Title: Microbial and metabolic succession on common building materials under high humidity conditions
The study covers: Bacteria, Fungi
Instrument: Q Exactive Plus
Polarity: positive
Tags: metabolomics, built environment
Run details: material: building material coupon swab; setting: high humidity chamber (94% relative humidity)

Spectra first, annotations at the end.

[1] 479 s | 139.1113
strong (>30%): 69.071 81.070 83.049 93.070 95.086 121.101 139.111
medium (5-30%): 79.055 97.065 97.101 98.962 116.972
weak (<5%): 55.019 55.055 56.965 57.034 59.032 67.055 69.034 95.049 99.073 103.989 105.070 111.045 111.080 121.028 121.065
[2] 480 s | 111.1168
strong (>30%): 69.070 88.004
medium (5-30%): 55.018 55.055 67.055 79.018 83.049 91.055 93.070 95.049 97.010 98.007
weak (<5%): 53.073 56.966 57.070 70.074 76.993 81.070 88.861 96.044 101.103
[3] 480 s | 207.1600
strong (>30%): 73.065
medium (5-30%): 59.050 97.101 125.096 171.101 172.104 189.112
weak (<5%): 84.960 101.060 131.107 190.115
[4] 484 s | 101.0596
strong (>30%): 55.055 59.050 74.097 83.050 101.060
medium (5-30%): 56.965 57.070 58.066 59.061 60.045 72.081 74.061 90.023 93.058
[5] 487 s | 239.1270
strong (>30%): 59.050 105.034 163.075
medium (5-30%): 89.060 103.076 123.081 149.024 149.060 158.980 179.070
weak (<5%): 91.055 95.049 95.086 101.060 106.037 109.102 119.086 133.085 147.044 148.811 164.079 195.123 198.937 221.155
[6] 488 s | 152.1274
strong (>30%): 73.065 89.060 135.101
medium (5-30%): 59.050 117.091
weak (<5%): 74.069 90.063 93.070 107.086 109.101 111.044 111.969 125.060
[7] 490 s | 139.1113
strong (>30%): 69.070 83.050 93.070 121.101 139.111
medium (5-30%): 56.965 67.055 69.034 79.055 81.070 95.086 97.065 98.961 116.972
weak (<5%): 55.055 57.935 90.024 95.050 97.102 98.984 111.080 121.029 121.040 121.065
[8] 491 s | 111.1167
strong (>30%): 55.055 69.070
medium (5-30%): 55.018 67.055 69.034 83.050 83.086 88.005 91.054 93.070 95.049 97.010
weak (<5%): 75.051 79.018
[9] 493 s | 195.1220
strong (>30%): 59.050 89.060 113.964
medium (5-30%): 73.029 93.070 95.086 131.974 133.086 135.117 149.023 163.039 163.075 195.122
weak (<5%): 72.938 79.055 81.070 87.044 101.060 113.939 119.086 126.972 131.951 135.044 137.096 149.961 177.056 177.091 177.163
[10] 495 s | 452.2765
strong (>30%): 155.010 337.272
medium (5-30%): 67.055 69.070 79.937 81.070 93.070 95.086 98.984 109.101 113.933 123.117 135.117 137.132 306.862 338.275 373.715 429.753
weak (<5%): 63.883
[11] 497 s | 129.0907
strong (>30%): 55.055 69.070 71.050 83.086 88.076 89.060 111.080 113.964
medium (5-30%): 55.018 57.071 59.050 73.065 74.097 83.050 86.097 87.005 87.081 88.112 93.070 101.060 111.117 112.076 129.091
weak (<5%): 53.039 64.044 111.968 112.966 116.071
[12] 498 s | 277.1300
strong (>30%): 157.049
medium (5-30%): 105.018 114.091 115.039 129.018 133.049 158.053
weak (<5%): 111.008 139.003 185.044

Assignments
1 (139.1113): Ion formula C9H15O+; adduct and structure open.
Peak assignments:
  55.019: C3H3O+ (loss of C6H12)
  55.055: C4H7+ (loss of C5H8O)
  67.055: C5H7+ (loss of C4H8O)
  69.034: C4H5O+ (loss of C5H10)
  69.071: C5H9+ (loss of C4H6O)
  79.055: C6H7+ (loss of C3H8O)
  81.070: C6H9+ (loss of C3H6O)
  83.049: C5H7O+ (loss of C4H8)
  93.070: C7H9+ (loss of C2H6O)
  95.049: C6H7O+ (loss of C3H8)
  95.086: C7H11+ (loss of C2H4O)
  97.065: C6H9O+ (loss of C3H6)
  97.101: C7H13+ (loss of C2H2O)
  111.080: C7H11O+ (loss of C2H4)
  121.101: C9H13+ (loss of H2O)
  139.111: C9H15O+ precursor
2 (111.1168): Ion formula C8H15+; adduct and structure open.
Peak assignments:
  55.055: C4H7+ (loss of C4H8)
  67.055: C5H7+ (loss of C3H8)
  69.070: C5H9+ (loss of C3H6)
3 (207.1600): Likely formula C10H22O4 ([M+H]+, ion C10H23O4+).
Possible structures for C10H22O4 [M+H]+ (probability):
  COCC(C)OCC(C)OCC(C)O (44%)
  2-[2-(2-methoxypropoxy)propoxy]propan-1-ol, COC(C)COC(C)COC(C)CO (4%)
  other (52%)
Peak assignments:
  59.050: C3H7O+
  73.065: C4H9O+
  97.101: C7H13+
  125.096: C8H13O+ (loss of C2H10O3)
4 (101.0596): Ion formula C5H9O2+; adduct and structure open. May be an in-source fragment.
Peak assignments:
  55.055: C4H7+ (loss of CH2O2)
  57.070: C4H9+ (loss of CO2)
  59.050: C3H7O+ (loss of C2H2O)
  83.050: C5H7O+ (loss of H2O)
  101.060: C5H9O2+ precursor
5 (239.1270): Likely formula C13H18O4 ([M+H]+, ion C13H19O4+).
Possible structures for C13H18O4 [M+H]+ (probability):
  2-[2-(2-methoxyethoxy)ethoxy]-1-phenylethanone, COCCOCCOCC(=O)c1ccccc1 (14%)
  1-(2-hydroxypropoxy)propan-2-yl benzoate, CC(O)COCC(C)OC(=O)c1ccccc1 (9%)
  other (77%)
Peak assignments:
  59.050: C3H7O+
  89.060: C4H9O2+
  103.076: C5H11O2+
  105.034: C7H5O+
  123.081: C8H11O+
  149.060: C9H9O2+ (loss of C4H10O2)
  163.075: C10H11O2+ (loss of C3H8O2)
  179.070: C10H11O3+ (loss of C3H8O)
6 (152.1274): Likely formula C6H14O3 ([M+NH4]+, ion C6H18NO3+). Likely class: Organooxygen compounds.
Possible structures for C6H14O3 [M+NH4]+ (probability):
  2-(2-Ethoxyethoxy)ethanol, CCOCCOCCO (50%)
  other (50%)
Peak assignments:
  59.050: C3H7O+ (loss of C3H11NO2)
  73.065: C4H9O+ (loss of C2H9NO2)
  89.060: C4H9O2+ (loss of C2H9NO)
  117.091: C6H13O2+ (loss of H2O + NH3)
  135.101: C6H15O3+ (loss of NH3)
7 (139.1113): Ion formula C9H15O+; adduct and structure open.
Possible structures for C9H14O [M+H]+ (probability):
  2,4-Nonadienal, CCCCC=CC=CC=O (15%)
  Isophorone, CC1=CC(=O)CC(C)(C)C1 (10%)
  CC(C)C1C=CC(=O)CC1 (4%)
  other (71%)
Peak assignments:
  67.055: C5H7+ (loss of C4H8O)
  69.034: C4H5O+ (loss of C5H10)
  69.070: C5H9+ (loss of C4H6O)
  79.055: C6H7+ (loss of C3H8O)
  81.070: C6H9+ (loss of C3H6O)
  83.050: C5H7O+ (loss of C4H8)
  93.070: C7H9+ (loss of C2H6O)
  95.050: C6H7O+ (loss of C3H8)
  95.086: C7H11+ (loss of C2H4O)
  97.065: C6H9O+ (loss of C3H6)
  121.101: C9H13+ (loss of H2O)
  139.111: C9H15O+ precursor
8 (111.1167): Ion formula C8H15+; adduct and structure open.
Peak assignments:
  55.055: C4H7+ (loss of C4H8)
  67.055: C5H7+ (loss of C3H8)
  69.070: C5H9+ (loss of C3H6)
  83.086: C6H11+ (loss of C2H4)
9 (195.1220): Ion formula C8H19O5+; adduct and structure open. May be an in-source fragment.
Peak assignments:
  59.050: C3H7O+
  73.029: C3H5O2+
  89.060: C4H9O2+
  93.070: C7H9+
  95.086: C7H11+
  133.086: C6H13O3+ (loss of C2H6O2)
  195.122: C8H19O5+ precursor
10 (452.2765): Ion formula C21H43NO7P+; adduct and structure open.
Peak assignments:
  67.055: C5H7+
  69.070: C5H9+
  81.070: C6H9+
  93.070: C7H9+
  95.086: C7H11+
  98.984: H4O4P+
  109.101: C8H13+
  123.117: C9H15+
  135.117: C10H15+
  137.132: C10H17+
  155.010: C3H8O5P+
11 (129.0907): Likely formula C7H12O2 ([M+H]+, ion C7H13O2+).
Peak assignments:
  55.018: C3H3O+ (loss of C4H10O)
  55.055: C4H7+ (loss of C3H6O2)
  57.071: C4H9+ (loss of C3H4O2)
  59.050: C3H7O+ (loss of C4H6O)
  69.070: C5H9+ (loss of C2H4O2)
  71.050: C4H7O+ (loss of C3H6O)
  73.065: C4H9O+ (loss of C3H4O)
  83.050: C5H7O+ (loss of C2H6O)
  83.086: C6H11+ (loss of CH2O2)
  87.081: C5H11O+ (loss of C2H2O)
  93.070: C7H9+ (loss of 2 H2O)
  101.060: C5H9O2+ (loss of C2H4)
  111.080: C7H11O+ (loss of H2O)
  129.091: C7H13O2+ precursor
12 (277.1300): [M+H]+ of Triethyl citrate (C12H20O7); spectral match. CCOC(=O)CC(O)(CC(=O)OCC)C(=O)OCC.
Peak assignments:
  105.018: C3H5O4+
  111.008: C5H3O3+
  115.039: C5H7O3+
  129.018: C5H5O4+
  133.049: C5H9O4+
  157.049: C7H9O4+
